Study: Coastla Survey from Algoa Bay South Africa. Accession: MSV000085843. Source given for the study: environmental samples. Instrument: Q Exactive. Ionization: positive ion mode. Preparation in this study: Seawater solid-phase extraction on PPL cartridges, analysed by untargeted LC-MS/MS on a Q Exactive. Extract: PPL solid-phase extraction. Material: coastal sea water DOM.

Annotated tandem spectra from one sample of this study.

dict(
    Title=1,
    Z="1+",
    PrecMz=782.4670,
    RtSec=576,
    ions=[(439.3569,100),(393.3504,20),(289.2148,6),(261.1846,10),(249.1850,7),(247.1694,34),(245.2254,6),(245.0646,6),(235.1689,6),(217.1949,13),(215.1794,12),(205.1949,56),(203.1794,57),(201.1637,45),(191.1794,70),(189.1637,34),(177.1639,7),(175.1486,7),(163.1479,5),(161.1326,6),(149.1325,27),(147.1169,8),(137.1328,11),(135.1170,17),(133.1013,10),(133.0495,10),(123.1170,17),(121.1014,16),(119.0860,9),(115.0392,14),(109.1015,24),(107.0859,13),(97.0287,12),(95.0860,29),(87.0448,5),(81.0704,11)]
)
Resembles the [M+NH4]+ spectrum of Zingibroside R1 (CC1(C)CCC2(C(=O)O)CCC3(C)C(=CCC4C5(C)CCC(OC6OC(C(=O)O)C(O)C(O)C6OC6OC(CO)C(O)C(O)C6O)C(C)(C)C5CCC43C)C2C1, m/z 812.4791); the precursor differs by -CH2O. (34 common, 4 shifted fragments) Ion C41H68NO13+, neutral C41H64O13. Treat the relationship as a lead only.

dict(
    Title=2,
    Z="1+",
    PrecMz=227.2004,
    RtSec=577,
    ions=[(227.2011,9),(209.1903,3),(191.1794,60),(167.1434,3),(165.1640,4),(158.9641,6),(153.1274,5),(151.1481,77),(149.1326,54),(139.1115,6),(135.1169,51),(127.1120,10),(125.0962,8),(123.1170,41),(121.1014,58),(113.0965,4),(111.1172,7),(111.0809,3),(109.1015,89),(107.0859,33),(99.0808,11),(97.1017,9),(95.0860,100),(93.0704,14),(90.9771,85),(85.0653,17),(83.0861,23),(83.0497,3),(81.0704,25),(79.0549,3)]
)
Likely formula C14H26O2 ([M+H]+, ion C14H27O2+). Estimated probability 0.94.

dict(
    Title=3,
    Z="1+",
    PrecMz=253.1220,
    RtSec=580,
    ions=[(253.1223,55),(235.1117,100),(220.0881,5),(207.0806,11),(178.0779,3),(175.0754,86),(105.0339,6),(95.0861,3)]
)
Fragments: 235.1117 C17H15O+, 175.0754 C11H11O2+. Likely formula C17H16O2 ([M+H]+, ion C17H17O2+). Estimated probability 0.99.

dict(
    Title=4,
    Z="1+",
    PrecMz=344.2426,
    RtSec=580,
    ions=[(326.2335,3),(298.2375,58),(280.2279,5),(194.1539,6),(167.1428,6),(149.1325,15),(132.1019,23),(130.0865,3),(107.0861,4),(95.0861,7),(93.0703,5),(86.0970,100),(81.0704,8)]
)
Assigned ions: 298.2375 C17H32NO3+, 86.0970 C5H12N+. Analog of 3-hydroxydecanoyl leucine (CCCCCCCC(O)CC(=O)NC(CC(C)C)C(=O)O); mass difference +42.0106, +C2H2O. (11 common, 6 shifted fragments) Formula C18H33NO5, [M+H]+. The scaffold is a hypothesis.

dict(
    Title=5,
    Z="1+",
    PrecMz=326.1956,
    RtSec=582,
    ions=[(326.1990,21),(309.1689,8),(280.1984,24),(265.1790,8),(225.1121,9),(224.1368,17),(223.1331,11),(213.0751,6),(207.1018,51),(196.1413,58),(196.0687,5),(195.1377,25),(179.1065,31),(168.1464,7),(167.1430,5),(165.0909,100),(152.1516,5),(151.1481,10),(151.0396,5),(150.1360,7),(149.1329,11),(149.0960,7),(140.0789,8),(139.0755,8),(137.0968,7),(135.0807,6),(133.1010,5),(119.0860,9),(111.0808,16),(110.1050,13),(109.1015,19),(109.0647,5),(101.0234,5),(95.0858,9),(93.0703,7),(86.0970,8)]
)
Assigned ions: 207.1018 C12H15O3+, 165.0909 C10H13O2+. Composition C17H28NO5+; not identified further. Estimated probability 0.92.

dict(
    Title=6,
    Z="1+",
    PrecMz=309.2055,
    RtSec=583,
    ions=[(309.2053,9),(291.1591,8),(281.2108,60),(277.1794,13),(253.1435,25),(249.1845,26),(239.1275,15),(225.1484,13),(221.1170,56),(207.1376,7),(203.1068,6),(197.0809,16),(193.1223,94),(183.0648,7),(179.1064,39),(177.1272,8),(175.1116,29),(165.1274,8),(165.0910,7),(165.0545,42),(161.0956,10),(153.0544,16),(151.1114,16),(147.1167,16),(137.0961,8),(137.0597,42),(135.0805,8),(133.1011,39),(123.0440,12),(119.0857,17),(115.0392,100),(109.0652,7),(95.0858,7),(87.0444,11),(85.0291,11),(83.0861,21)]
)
Composition C18H29O4+; not identified further. Estimated probability 1.00.

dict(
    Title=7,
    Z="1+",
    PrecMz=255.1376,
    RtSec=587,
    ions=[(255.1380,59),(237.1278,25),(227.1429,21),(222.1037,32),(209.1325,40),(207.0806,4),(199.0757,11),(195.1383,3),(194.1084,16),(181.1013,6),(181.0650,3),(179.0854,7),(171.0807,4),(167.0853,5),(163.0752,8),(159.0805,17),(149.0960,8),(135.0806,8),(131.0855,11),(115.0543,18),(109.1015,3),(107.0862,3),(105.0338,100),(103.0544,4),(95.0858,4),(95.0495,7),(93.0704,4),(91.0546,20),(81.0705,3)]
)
Composition C17H19O2+; not identified further. Estimated probability 1.00.

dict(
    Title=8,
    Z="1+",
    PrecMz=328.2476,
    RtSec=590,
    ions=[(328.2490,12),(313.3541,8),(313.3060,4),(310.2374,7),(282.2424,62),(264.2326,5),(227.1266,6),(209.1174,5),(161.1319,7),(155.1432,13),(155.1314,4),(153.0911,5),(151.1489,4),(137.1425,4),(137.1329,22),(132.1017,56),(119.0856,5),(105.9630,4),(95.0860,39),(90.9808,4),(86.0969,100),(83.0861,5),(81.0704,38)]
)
Peaks explained: 282.2424 C17H32NO2+, 132.1017 C6H14NO2+, 86.0969 C5H12N+. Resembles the [M+H]+ spectrum of 3-hydroxydecanoyl leucine (CCCCCCCC(O)CC(=O)NC(CC(C)C)C(=O)O, m/z 302.2326); the precursor differs by +C2H2. 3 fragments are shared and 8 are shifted. That gives C18H33NO4 ([M+H]+). The scaffold is a hypothesis.

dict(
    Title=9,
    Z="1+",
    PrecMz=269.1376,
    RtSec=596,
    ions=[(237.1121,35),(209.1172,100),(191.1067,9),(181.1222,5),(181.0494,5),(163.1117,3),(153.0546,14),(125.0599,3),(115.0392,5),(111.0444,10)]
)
Composition C14H21O5+; not identified further. Estimated probability 1.00.

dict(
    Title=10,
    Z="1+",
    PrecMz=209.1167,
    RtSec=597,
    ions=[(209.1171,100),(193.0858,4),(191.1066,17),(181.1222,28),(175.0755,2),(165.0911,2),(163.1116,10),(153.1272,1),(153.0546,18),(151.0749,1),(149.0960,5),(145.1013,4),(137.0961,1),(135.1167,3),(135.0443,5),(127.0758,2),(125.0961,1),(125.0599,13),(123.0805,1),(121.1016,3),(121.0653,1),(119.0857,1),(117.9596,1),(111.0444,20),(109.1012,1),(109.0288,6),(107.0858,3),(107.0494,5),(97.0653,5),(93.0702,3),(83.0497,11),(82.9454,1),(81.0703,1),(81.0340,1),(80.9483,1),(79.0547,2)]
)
Composition C12H17O3+; not identified further. Estimated probability 1.00. May be an in-source fragment of 9.

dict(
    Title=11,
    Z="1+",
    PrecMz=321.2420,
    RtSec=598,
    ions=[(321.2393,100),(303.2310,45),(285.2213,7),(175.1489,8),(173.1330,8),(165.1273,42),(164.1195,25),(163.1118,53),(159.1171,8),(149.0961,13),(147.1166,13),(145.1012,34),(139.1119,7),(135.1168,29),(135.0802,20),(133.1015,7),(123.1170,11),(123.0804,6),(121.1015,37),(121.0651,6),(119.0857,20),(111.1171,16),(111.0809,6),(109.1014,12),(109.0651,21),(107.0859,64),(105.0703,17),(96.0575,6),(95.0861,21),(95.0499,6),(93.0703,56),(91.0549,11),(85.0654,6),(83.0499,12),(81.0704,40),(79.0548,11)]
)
Formula C20H32O3, ion [M+H]+. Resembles 6-Oxocativic acid (CC1=CC(=O)C2C(C)(C)CCCC2(C)C1CCC(C)CC(=O)O) but not peak for peak; possibly an isomer. The isomer CC1=C(CCC(C)CC(=O)O)C2(C)CCCC(C)(C)C2C(=O)C1 fits about as well.

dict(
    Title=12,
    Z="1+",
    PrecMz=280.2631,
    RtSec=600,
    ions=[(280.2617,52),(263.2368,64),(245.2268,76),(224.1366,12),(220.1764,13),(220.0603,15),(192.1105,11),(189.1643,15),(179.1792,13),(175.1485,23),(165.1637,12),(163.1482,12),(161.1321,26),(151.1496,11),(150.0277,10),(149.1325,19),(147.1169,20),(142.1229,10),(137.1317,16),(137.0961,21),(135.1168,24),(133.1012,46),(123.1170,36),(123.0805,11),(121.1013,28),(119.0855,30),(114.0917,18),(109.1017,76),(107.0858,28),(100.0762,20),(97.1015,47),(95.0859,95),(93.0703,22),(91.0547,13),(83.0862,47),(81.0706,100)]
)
Composition C18H34NO+; not identified further. Estimated probability 0.99.
